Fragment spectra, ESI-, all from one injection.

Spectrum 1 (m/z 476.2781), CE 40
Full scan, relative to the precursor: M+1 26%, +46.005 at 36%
# large [33-100%]
202.079, 203.087, 279.233 [C18H31O2-]
# medium [8-33%]
78.959 [O3P-], 201.072, 476.277 [C23H43NO7P- precursor]
# small [0-8%]
61.989, 140.012 [C2H7NO4P-], 196.037 [C5H11NO5P-]
-> Level 3: LPE 18:2 | C23H44NO7P | [M-H]-. Eluted at 43 s.

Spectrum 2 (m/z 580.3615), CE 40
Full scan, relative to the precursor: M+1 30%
# large [33-100%]
281.249 [C18H33O2-], 506.325 [C25H49NO7P- (C3H6O2 lost)]
# medium [8-33%]
59.014 [C2H3O2-], 78.959 [O3P-], 202.079, 203.087, 224.070 [C7H15NO5P-]
# small [0-8%]
152.996 [C3H6O5P-], 168.043, 201.072, 493.330, 506.421
-> Ion formula C28H55NO9P-; adduct and structure open. Class: Glycerophospholipids. Eluted at 43 s.

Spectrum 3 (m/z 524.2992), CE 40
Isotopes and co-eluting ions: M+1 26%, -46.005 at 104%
# large [33-100%]
78.959 [O3P-], 152.996 [C3H6O5P-], 437.267 [C21H42O7P- (C3H5NO2 lost)]
# medium [8-33%]
202.079, 203.087
# small [0-8%]
96.970, 171.006 [C3H8O6P-], 201.072, 283.267, 524.298 [C24H47NO9P- precursor]
-> LPS 18:0, C24H48NO9P, [M-H]- (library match). Belongs to lysophosphatidylserine. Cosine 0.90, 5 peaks. Eluted at 43 s.

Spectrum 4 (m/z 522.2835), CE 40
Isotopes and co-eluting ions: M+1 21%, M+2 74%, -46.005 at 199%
# large [33-100%]
78.959 [O3P-], 152.996 [C3H6O5P-], 202.079, 203.087
# medium [8-33%]
201.072, 435.252 [C21H40O7P- (C3H5NO2 lost)]
# small [0-8%]
171.006, 192.884, 202.978, 281.249, 398.059, 522.277
-> Ion formula C24H45NO9P-; adduct and structure open. Class: Glycerophospholipids. Eluted at 44 s.

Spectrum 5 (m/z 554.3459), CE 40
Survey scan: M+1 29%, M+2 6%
# large [33-100%]
255.233 [C16H31O2-], 480.309 [C23H47NO7P- (C3H6O2 lost)]
# medium [8-33%]
59.014 [C2H3O2-], 78.959 [O3P-], 202.079, 203.087
# small [0-8%]
152.996, 168.043, 201.072, 224.069 [C7H15NO5P-]
-> Ion formula C26H53NO9P-; adduct and structure open. Class: Glycerophospholipids. Eluted at 44 s.

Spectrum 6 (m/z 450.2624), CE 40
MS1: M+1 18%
# large [33-100%]
202.079, 203.087, 253.217 [C16H29O2-]
# medium [8-33%]
78.959 [O3P-], 196.038 [C5H11NO5P-], 201.072, 450.265 [C21H41NO7P- precursor]
# small [0-8%]
68.901, 140.012 [C2H7NO4P-], 230.150, 253.183
-> Level 3: LPE 16:1 | C21H42NO7P | [M-H]-. The chain is known only by its carbons and double bonds. Eluted at 44 s.

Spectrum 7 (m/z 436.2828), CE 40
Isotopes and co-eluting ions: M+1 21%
# large [33-100%]
78.959 [O3P-], 202.079, 203.087, 436.283 [C21H43NO6P- precursor]
# medium [8-33%]
140.012 [C2H7NO4P-], 196.038 [C5H11NO5P-], 201.072, 239.238 [C16H31O-]
# small [0-8%]
122.001, 152.996 [C3H6O5P-], 237.222, 375.231
-> Ion formula C21H43NO6P-; adduct and structure open. Class: Glycerophospholipids. Eluted at 44 s.

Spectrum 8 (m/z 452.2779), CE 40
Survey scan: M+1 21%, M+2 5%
# large [33-100%]
255.233 [C16H31O2-]
# medium [8-33%]
78.959 [O3P-], 196.038 [C5H11NO5P-], 202.079, 203.087, 452.278 [C21H43NO7P- precursor]
# small [0-8%]
140.012 [C2H7NO4P-], 201.072
-> Fragments are those of a lysophosphatidylethanolamine. Mass fits LPE 16:0, C21H44NO7P, as [M-H]-. Eluted at 45 s.

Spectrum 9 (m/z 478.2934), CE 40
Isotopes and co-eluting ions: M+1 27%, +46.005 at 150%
# large [33-100%]
281.249 [C18H33O2-]
# medium [8-33%]
78.959 [O3P-], 196.038 [C5H11NO5P-], 202.079, 203.087, 478.294 [C23H45NO7P- precursor]
# small [0-8%]
140.012 [C2H7NO4P-], 201.072, 253.217
-> Level 3: LPE 18:1 | C23H46NO7P | [M-H]-. Eluted at 46 s.

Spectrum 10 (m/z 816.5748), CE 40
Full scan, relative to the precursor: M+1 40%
# large [33-100%]
202.079, 203.087
# medium [8-33%]
201.071, 255.233 [C16H31O2-], 279.233 [C18H31O2-], 742.538 [C41H77NO8P- (C3H6O2 lost)]
# small [0-8%]
59.014 [C2H3O2-], 78.959, 253.216
-> Head-group and chain ions give phosphatidylcholine: PC 16:0_18:2, C42H80NO8P, [M+CH3COO]-. Eluted at 46 s.

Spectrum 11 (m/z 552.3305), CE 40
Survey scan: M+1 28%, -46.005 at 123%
# large [33-100%]
201.072, 202.079, 203.087
# medium [8-33%]
78.959 [O3P-], 152.996 [C3H6O5P-], 253.217 [C16H29O2-], 465.298 [C23H46O7P- (C3H5NO2 lost)], 478.294 [C23H45NO7P- (C3H6O2 lost)]
# small [0-8%]
59.014 [C2H3O2-], 224.070, 281.250, 510.403
-> Ion formula probably C26H51NO9P-. Class: Glycerophospholipids. Eluted at 46 s.

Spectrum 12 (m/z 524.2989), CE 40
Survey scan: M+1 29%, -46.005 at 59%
# large [33-100%]
201.072, 202.079, 203.087
# medium [8-33%]
78.959 [O3P-], 152.996 [C3H6O5P-], 155.000, 227.202 [C14H27O2-], 439.274, 452.276
# small [0-8%]
59.014 [C2H3O2-], 154.000, 164.108, 437.266, 438.267
-> Ion formula C24H47NO9P-; adduct and structure open. Class: Glycerophospholipids. Eluted at 46 s.

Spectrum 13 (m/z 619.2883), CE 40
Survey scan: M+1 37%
# large [33-100%]
78.959 [O3P-], 152.996 [C3H6O5P-], 202.079, 203.087, 303.233 [C20H31O2-], 619.289 [C29H48O12P- precursor]
# medium [8-33%]
96.970 [H2O4P-], 201.071, 241.013 [C6H10O8P-], 315.049 [C9H16O10P-]
# small [0-8%]
59.014, 116.862, 202.103, 223.001 [C6H8O7P-], 349.743
-> LPI 20:4, C29H49O12P, [M-H]-; lysophosphatidylinositol by its class-specific fragments. The chain is known only by its carbons and double bonds. Eluted at 47 s.

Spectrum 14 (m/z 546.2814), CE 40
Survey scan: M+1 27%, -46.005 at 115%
# large [33-100%]
78.959 [O3P-], 152.996, 202.079, 203.087, 546.281 [C24H46NNaO9P- precursor]
# medium [8-33%]
201.071
# small [0-8%]
114.913, 174.978 [C3H5NaO5P-], 178.096, 205.982, 262.010, 283.267, 307.049, 456.172, 459.247, 469.496
-> Ion formula C24H46NNaO9P-; adduct and structure open. Class: Glycerophospholipids. Another ion of the same compound would help confirm this. Eluted at 47 s.

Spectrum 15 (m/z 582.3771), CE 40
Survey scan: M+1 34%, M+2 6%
# large [33-100%]
283.264 [C18H35O2-], 508.341 [C25H51NO7P- (C3H6O2 lost)]
# medium [8-33%]
59.014, 78.959 [O3P-], 202.079, 203.087
# small [0-8%]
152.996 [C3H6O5P-], 168.043 [C4H11NO4P-], 201.072, 224.070 [C7H15NO5P-], 242.081 [C7H17NO6P-]
-> C26H54NO7P, [M+CH3COO]-: LPC 18:0 or an isomer (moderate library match). Branching and the place of the chain on the backbone are not determined. (lysophosphatidylcholine). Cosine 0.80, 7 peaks. Eluted at 48 s.

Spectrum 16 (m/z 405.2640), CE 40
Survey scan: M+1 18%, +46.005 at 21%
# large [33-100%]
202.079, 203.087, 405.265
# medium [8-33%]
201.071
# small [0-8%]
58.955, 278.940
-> Formula C24H38O5 ([M-H]-), rings plus double bonds: 6. No structure assigned. Eluted at 48 s.

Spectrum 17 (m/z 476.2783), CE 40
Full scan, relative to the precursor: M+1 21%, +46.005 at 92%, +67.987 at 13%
# large [33-100%]
202.079, 203.087, 279.233 [C18H31O2-]
# medium [8-33%]
78.959 [O3P-], 201.072, 476.275 [C23H43NO7P- precursor]
# small [0-8%]
61.989, 119.017, 129.942, 140.013 [C2H7NO4P-], 196.039 [C5H11NO5P-], 202.979, 279.194, 305.022
-> lysophosphatidylethanolamine; LPE 18:2; C23H44NO7P; [M-H]-. Double-bond position and branching are not determined. Eluted at 48 s.

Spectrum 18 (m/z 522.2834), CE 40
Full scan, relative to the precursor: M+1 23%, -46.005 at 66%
# large [33-100%]
78.959 [O3P-], 152.996 [C3H6O5P-], 202.079, 203.087, 435.252 [C21H40O7P- (C3H5NO2 lost)]
# medium [8-33%]
201.072
# small [0-8%]
67.064, 80.870, 96.970, 150.188, 165.991, 171.008, 194.193, 203.050, 208.204, 278.962
-> Ion formula C24H45NO9P-; adduct and structure open. Class: Glycerophospholipids. Eluted at 49 s.

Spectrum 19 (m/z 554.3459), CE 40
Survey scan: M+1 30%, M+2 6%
# large [33-100%]
255.233 [C16H31O2-], 480.310 [C23H47NO7P- (C3H6O2 lost)]
# medium [8-33%]
59.014 [C2H3O2-], 78.959 [O3P-], 202.079, 203.087
# small [0-8%]
152.996, 168.043, 201.072, 224.070 [C7H15NO5P-]
-> Ion formula C26H53NO9P-; adduct and structure open. Class: Glycerophospholipids. Eluted at 49 s.

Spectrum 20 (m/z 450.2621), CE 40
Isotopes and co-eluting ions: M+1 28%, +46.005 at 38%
# large [33-100%]
202.079, 203.087, 253.217 [C16H29O2-]
# medium [8-33%]
78.959 [O3P-], 201.072
# small [0-8%]
145.185, 196.039 [C5H11NO5P-], 233.745, 450.266 [C21H41NO7P- precursor]
-> lysophosphatidylethanolamine; LPE 16:1; C21H42NO7P; [M-H]-. The chain is known only by its carbons and double bonds. Eluted at 50 s.

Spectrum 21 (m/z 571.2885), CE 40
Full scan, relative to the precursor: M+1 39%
# large [33-100%]
152.996 [C3H6O5P-], 202.079, 203.087, 255.233 [C16H31O2-], 571.289 [C25H48O12P- precursor]
# medium [8-33%]
78.959 [O3P-], 96.970 [H2O4P-], 201.071, 241.012 [C6H10O8P-], 315.051
# small [0-8%]
61.989, 73.045, 92.867, 199.978, 202.056, 358.293, 395.717
-> LPI 16:0, C25H49O12P, [M-H]-; lysophosphatidylinositol by its class-specific fragments. Branching and the place of the chain on the backbone are not determined. Eluted at 50 s.

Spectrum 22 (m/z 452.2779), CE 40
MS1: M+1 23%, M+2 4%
# large [33-100%]
255.233 [C16H31O2-]
# medium [8-33%]
78.959 [O3P-], 196.038 [C5H11NO5P-], 202.079, 203.087, 452.277 [C21H43NO7P- precursor]
# small [0-8%]
140.012 [C2H7NO4P-], 201.072
-> [M-H]- of LPE 16:0, C21H44NO7P (rule-based lipid annotation). Branching and the place of the chain on the backbone are not determined. Eluted at 51 s.

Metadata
Mass spectrometer: Thermo Orbitrap Exploris 120
Run type: pooled QC
Sample metadata: chromatography: HILIC; Premier ZHILIC column (2.1 × 100 mm, 1.7 μm); material: Colon
Dataset: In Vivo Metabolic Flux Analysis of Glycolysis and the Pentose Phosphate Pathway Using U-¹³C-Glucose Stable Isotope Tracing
